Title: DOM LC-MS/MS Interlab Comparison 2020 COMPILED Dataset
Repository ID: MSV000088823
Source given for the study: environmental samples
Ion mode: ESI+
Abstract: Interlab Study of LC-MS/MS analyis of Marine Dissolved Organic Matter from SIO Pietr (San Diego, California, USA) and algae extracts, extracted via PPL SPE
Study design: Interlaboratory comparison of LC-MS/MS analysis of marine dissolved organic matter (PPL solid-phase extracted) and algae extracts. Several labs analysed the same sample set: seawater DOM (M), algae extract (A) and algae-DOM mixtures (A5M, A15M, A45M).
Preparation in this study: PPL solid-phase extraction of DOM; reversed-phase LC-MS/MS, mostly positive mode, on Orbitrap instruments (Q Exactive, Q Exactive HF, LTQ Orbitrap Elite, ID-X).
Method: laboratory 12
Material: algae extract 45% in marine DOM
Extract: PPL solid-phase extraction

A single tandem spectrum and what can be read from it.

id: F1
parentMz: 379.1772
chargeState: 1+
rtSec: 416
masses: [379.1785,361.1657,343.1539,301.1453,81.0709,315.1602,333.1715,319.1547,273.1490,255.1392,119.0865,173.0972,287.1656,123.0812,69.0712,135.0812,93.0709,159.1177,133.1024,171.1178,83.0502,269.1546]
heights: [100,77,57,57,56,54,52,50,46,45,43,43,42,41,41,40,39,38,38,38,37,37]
ion: ["C20H27O7+ precursor","C20H25O6+ (loss of H2O)",null,"C18H21O4+ (loss of C2H6O3)","C6H9+","C19H23O4+ (loss of CH2O2 + H2O)","C19H25O5+ (loss of CH2O2)","C18H23O5+ (loss of C2H4O2)","C17H21O3+","C17H19O2+","C9H11+","C12H13O+","C18H23O3+ (loss of C2H4O4)",null,"C5H9+",null,"C7H9+","C12H15+",null,"C13H15+","C5H7O+","C18H21O2+"]
Annotation: C20H27O7+; most likely C20H26O7 as [M+H]+. No structure assigned.
Ranked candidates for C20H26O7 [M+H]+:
CC1COC2C1C13OC4OC(=O)CC45C(C(C)(C)C)CC(OC1=O)C35C2O: 8%
CC1COC2C1C13OC4(C(C)(C)C)OC(=O)CC45CCC(OC1=O)C35C2O: 5%
CC1COC2CC34C5CC(C(C)(C)C)C36CC(=O)OC6OC4(C(=O)O5)C12O: 4%
not listed: 83%
